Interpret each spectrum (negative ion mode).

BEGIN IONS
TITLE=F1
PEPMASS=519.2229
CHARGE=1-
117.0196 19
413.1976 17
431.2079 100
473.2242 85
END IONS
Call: The ion is C27H35O10-.
Peak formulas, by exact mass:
  m/z 431.2079 C24H31O7-
  m/z 413.1976 C24H29O6-
  m/z 117.0196 C4H5O4-

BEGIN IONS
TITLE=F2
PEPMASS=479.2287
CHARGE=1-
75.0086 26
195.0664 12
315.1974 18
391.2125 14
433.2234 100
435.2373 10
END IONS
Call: The ion is C25H35O9-. Likely class: Prenol lipids.
Peak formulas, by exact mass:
  m/z 433.2234 C24H33O7-
  m/z 391.2125 C22H31O6-
  m/z 315.1974 C20H27O3-
  m/z 195.0664 C10H11O4-
  m/z 75.0086 C2H3O3-

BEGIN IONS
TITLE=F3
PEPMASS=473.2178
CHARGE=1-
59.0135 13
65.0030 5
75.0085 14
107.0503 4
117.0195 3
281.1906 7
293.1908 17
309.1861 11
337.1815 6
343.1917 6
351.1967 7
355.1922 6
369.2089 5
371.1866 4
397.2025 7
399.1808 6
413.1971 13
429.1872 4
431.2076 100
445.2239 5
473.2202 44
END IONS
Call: The ion is C26H33O8-.
Peak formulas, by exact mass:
  m/z 473.2202 C26H33O8- precursor
  m/z 445.2239 C25H33O7-
  m/z 431.2076 C24H31O7-
  m/z 413.1971 C24H29O6-
  m/z 399.1808 C23H27O6-
  m/z 397.2025 C24H29O5-
  m/z 371.1866 C22H27O5-
  m/z 355.1922 C22H27O4-
  m/z 351.1967 C23H27O3-
  m/z 343.1917 C21H27O4-
  m/z 337.1815 C22H25O3-
  m/z 309.1861 C21H25O2-
  m/z 293.1908 C21H25O-
  m/z 281.1906 C20H25O-
  m/z 75.0085 C2H3O3-
  m/z 65.0030 C4HO-
  m/z 59.0135 C2H3O2-

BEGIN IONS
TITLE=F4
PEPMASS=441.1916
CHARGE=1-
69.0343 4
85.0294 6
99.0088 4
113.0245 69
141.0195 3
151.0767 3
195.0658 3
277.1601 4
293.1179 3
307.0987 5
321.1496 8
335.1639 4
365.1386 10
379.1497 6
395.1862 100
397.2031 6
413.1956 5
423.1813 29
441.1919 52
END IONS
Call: The ion is C25H29O7-.
Peak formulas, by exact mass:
  m/z 441.1919 C25H29O7- precursor
  m/z 423.1813 C25H27O6-
  m/z 397.2031 C24H29O5-
  m/z 395.1862 C24H27O5-
  m/z 365.1386 C22H21O5-
  m/z 321.1496 C21H21O3-
  m/z 307.0987 C19H15O4-
  m/z 113.0245 C5H5O3-
  m/z 99.0088 C4H3O3-
  m/z 85.0294 C4H5O2-
  m/z 69.0343 C4H5O-

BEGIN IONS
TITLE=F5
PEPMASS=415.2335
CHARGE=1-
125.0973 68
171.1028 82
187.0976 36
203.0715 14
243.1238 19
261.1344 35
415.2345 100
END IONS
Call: The ion is C21H35O8-. Likely class: Fatty Acyls.
Peak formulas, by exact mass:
  m/z 415.2345 C21H35O8- precursor
  m/z 261.1344 C12H21O6-
  m/z 243.1238 C12H19O5-
  m/z 203.0715 C12H11O3-
  m/z 187.0976 C9H15O4-
  m/z 171.1028 C9H15O3-
  m/z 125.0973 C8H13O-

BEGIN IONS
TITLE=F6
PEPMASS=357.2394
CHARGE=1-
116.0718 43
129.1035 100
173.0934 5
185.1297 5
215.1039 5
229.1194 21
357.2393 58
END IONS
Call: The ion is C18H33N2O5-. Likely class: Carboxylic acids and derivatives.
Peak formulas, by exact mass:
  m/z 357.2393 C18H33N2O5- precursor
  m/z 229.1194 C10H17N2O4-
  m/z 215.1039 C9H15N2O4-
  m/z 185.1297 C9H17N2O2-
  m/z 173.0934 C7H13N2O3-
  m/z 129.1035 C6H13N2O-
  m/z 116.0718 C5H10NO2-

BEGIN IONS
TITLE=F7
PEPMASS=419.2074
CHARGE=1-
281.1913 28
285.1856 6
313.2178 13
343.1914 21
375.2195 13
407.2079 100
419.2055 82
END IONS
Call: The ion is C23H31O7-.
Peak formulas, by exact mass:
  m/z 419.2055 C23H31O7- precursor
  m/z 343.1914 C21H27O4-
  m/z 313.2178 C21H29O2-
  m/z 285.1856 C19H25O2-
  m/z 281.1913 C20H25O-

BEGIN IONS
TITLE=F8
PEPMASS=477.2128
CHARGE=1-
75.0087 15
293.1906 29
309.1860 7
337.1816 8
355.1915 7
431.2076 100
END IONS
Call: The ion is C25H33O9-.
Peak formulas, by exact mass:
  m/z 431.2076 C24H31O7-
  m/z 355.1915 C22H27O4-
  m/z 337.1816 C22H25O3-
  m/z 309.1860 C21H25O2-
  m/z 293.1906 C21H25O-
  m/z 75.0087 C2H3O3-

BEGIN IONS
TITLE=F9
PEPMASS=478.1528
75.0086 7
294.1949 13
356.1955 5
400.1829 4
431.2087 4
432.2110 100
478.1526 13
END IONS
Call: Unassigned.

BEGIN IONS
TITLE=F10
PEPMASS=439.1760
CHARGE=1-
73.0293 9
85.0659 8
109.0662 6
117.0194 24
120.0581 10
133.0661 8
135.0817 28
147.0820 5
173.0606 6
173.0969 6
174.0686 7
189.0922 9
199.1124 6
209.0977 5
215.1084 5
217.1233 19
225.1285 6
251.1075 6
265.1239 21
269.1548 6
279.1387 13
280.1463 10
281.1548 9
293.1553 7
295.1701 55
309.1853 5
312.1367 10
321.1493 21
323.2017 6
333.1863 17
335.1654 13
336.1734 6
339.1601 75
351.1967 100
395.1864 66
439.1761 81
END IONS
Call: The ion is C25H27O7-.
Peak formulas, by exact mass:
  m/z 439.1761 C25H27O7- precursor
  m/z 395.1864 C24H27O5-
  m/z 351.1967 C23H27O3-
  m/z 339.1601 C21H23O4-
  m/z 335.1654 C22H23O3-
  m/z 333.1863 C23H25O2-
  m/z 323.2017 C22H27O2-
  m/z 321.1493 C21H21O3-
  m/z 309.1853 C21H25O2-
  m/z 295.1701 C20H23O2-
  m/z 293.1553 C20H21O2-
  m/z 281.1548 C19H21O2-
  m/z 280.1463 C19H20O2-•
  m/z 279.1387 C19H19O2-
  m/z 269.1548 C18H21O2-
  m/z 265.1239 C18H17O2-
  m/z 251.1075 C17H15O2-
  m/z 225.1285 C16H17O-
  m/z 217.1233 C14H17O2-
  m/z 215.1084 C14H15O2-
  m/z 209.0977 C15H13O-
  m/z 199.1124 C14H15O-
  m/z 189.0922 C12H13O2-
  m/z 173.0969 C12H13O-
  m/z 173.0606 C11H9O2-
  m/z 147.0820 C10H11O-
  m/z 135.0817 C9H11O-
  m/z 133.0661 C9H9O-
  m/z 117.0194 C4H5O4-
  m/z 109.0662 C7H9O-
  m/z 85.0659 C5H9O-
  m/z 73.0293 C3H5O2-

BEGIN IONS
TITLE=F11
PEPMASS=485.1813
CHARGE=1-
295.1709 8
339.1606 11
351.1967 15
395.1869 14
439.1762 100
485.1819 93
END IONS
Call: The ion is C26H29O9-.
Peak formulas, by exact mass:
  m/z 485.1819 C26H29O9- precursor
  m/z 439.1762 C25H27O7-
  m/z 395.1869 C24H27O5-
  m/z 351.1967 C23H27O3-
  m/z 339.1606 C21H23O4-
  m/z 295.1709 C20H23O2-

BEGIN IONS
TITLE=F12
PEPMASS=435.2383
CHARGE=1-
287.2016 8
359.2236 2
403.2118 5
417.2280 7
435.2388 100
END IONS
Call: Likely formula C24H36O7 ([M-H]-, ion C24H35O7-).
Peak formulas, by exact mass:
  m/z 435.2388 C24H35O7- precursor
  m/z 417.2280 C24H33O6-
  m/z 403.2118 C23H31O6-
  m/z 359.2236 C22H31O4-
  m/z 287.2016 C19H27O2-

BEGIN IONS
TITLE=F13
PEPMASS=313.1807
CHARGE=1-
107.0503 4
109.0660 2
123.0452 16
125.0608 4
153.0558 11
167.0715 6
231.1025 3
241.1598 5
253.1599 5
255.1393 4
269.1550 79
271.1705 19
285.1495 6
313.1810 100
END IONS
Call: The ion is C20H25O3-. Likely class: Steroids and steroid derivatives.
Peak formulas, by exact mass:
  m/z 313.1810 C20H25O3- precursor
  m/z 285.1495 C18H21O3-
  m/z 271.1705 C18H23O2-
  m/z 269.1550 C18H21O2-
  m/z 255.1393 C17H19O2-
  m/z 253.1599 C18H21O-
  m/z 241.1598 C17H21O-
  m/z 167.0715 C9H11O3-
  m/z 153.0558 C8H9O3-
  m/z 125.0608 C7H9O2-
  m/z 123.0452 C7H7O2-
  m/z 107.0503 C7H7O-

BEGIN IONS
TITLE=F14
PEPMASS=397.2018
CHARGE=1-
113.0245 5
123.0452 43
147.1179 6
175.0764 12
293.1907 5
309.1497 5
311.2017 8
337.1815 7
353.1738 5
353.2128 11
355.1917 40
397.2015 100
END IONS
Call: The ion is C24H29O5-.
Peak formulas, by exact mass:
  m/z 397.2015 C24H29O5- precursor
  m/z 355.1917 C22H27O4-
  m/z 353.2128 C23H29O3-
  m/z 337.1815 C22H25O3-
  m/z 311.2017 C21H27O2-
  m/z 309.1497 C20H21O3-
  m/z 293.1907 C21H25O-
  m/z 175.0764 C11H11O2-
  m/z 147.1179 C11H15-
  m/z 123.0452 C7H7O2-
  m/z 113.0245 C5H5O3-

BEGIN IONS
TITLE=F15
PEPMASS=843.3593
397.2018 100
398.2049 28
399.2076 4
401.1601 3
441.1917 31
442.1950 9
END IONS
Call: Not annotated.

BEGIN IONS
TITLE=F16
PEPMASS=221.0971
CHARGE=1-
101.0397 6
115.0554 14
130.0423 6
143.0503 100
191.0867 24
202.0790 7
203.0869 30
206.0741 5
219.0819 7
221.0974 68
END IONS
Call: The ion is C16H13O-.
Peak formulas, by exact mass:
  m/z 221.0974 C16H13O- precursor
  m/z 203.0869 C16H11-
  m/z 191.0867 C15H11-
  m/z 143.0503 C10H7O-
  m/z 115.0554 C9H7-
  m/z 101.0397 C8H5-

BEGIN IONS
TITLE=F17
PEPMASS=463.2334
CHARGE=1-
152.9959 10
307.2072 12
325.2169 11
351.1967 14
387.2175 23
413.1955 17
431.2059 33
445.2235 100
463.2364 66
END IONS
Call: Likely formula C25H36O8 ([M-H]-, ion C25H35O8-).
Peak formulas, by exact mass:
  m/z 463.2364 C25H35O8- precursor
  m/z 445.2235 C25H33O7-
  m/z 387.2175 C23H31O5-
  m/z 351.1967 C23H27O3-
  m/z 325.2169 C22H29O2-
  m/z 307.2072 C22H27O-

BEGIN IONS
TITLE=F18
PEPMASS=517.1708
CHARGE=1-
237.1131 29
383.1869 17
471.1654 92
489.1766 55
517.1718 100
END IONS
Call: The ion is C26H29O11-.
Peak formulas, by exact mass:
  m/z 517.1718 C26H29O11- precursor
  m/z 489.1766 C25H29O10-
  m/z 471.1654 C25H27O9-
  m/z 383.1869 C23H27O5-
  m/z 237.1131 C13H17O4-
